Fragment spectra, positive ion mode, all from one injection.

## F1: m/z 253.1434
strong (>30%): 137.0599 [C8H9O2+] 221.1173 [C13H17O3+ (loss of CH4O)]
medium (5-30%): 107.0859 [C8H11+] 125.0600 [C7H9O2+] 125.0963 [C8H13O+] 175.1119 [C12H15O+ (loss of C2H6O3)] 193.1226 [C12H17O2+ (loss of C2H4O2)] 203.1067 [C13H15O2+ (loss of CH6O2)] 235.1321 253.1420 [C14H21O4+ precursor]
The ion is C14H21O4+. Estimated probability 1.00. It comes off at 454 s.

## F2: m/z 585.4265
strong (>30%): 246.2218 [C17H28N+] 585.4268 [C35H57N2O5+ precursor]
medium (5-30%): 567.4160 [C35H55N2O4+ (loss of H2O)]
weak (<5%): 96.0813 [C6H10N+] 122.0968 123.1044 136.1123 264.2323 508.3783 549.4044
The ion is C35H57N2O5+. Estimated probability 0.99. It comes off at 454 s.

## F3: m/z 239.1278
strong (>30%): 83.0498 [C5H7O+] 105.0340 [C7H5O+] 163.0755 [C10H11O2+ (loss of C3H8O2)] 179.1068 [C11H15O2+ (loss of C2H4O2)] 197.1174 [C11H17O3+ (loss of C2H2O)] 239.1275 [C13H19O4+ precursor]
medium (5-30%): 109.1016 [C8H13+] 161.0962 [C11H13O+ (loss of C2H6O3)] 193.1228 [C12H17O2+ (loss of CH2O2)] 221.1169
The ion is C13H19O4+. Estimated probability 1.00. It comes off at 455 s.

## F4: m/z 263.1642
strong (>30%): 263.1642 [C16H23O3+ precursor]
medium (5-30%): 119.0858 [C9H11+] 133.1013 147.0805 [C10H11O+] 159.1170 [C12H15+] 161.0962 [C11H13O+] 189.0911 [C12H13O2+ (loss of C4H10O)] 203.1432 [C14H19O+ (loss of C2H4O2)] 207.1016 [C12H15O3+ (loss of C4H8)] 245.1537 [C16H21O2+ (loss of H2O)]
The ion is C16H23O3+. Estimated probability 1.00. It comes off at 456 s.

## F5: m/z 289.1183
strong (>30%): 289.1180 [C15H17N2O4+ precursor]
medium (5-30%): 152.0707 [C8H10NO2+] 243.1128 [C14H15N2O2+ (loss of CH2O2)] 243.1380 261.1241 [C14H17N2O3+ (loss of CO)] 271.1080 [C15H15N2O3+ (loss of H2O)]
weak (<5%): 188.0945 [C11H12N2O+•] 203.1192 [C12H15N2O+ (loss of C3H2O3)] 229.1224 271.1680
Likely formula C15H16N2O4 ([M+H]+, ion C15H17N2O4+). Estimated probability 0.94. It comes off at 457 s.

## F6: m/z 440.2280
strong (>30%): 286.2168 [C19H28NO+] 327.1590 345.1699 [C20H25O5+ (loss of C2H9NO3)] 359.1854 373.1652 [C21H25O6+ (loss of CH9NO2)] 377.1974 [C21H29O6+ (loss of CH5NO2)] 387.1774 391.1788 405.1922 [C22H29O7+ (loss of H2O + NH3)] 422.3424
The ion is C22H34NO8+. Estimated probability 1.00. It comes off at 457 s.

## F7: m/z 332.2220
strong (>30%): 96.0813 [C6H10N+] 296.2010 [C20H26NO+ (loss of 2 H2O)]
medium (5-30%): 81.0705 [C6H9+] 91.0548 [C7H7+] 93.0704 [C7H9+] 105.0704 [C8H9+] 131.0857 [C10H11+] 145.1013 157.1013 [C12H13+] 246.1490 [C15H20NO2+ (loss of C5H10O)]
The ion is C20H30NO3+. Estimated probability 1.00. It comes off at 460 s.

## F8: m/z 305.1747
strong (>30%): 159.1168 [C12H15+] 245.1537 [C16H21O2+ (loss of C2H4O2)] 287.1647 [C18H23O3+ (loss of H2O)] 305.1754 [C18H25O4+ precursor]
medium (5-30%): 119.0859 [C9H11+] 227.1075 [C15H15O2+ (loss of C3H10O2)] 227.1429 [C16H19O+ (loss of C2H6O3)] 241.1588 [C17H21O+ (loss of CH2O2 + H2O)] 259.1690 269.1538 [C18H21O2+ (loss of 2 H2O)]
The ion is C18H25O4+. Estimated probability 1.00. It comes off at 463 s.

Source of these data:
Source given for the study: environmental samples
MS platform: Q Exactive
Study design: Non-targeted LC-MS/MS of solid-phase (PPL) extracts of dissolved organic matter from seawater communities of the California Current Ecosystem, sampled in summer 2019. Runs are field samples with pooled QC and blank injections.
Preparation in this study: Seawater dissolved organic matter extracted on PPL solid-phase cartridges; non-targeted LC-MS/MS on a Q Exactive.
Extract: PPL solid-phase extraction
Setting: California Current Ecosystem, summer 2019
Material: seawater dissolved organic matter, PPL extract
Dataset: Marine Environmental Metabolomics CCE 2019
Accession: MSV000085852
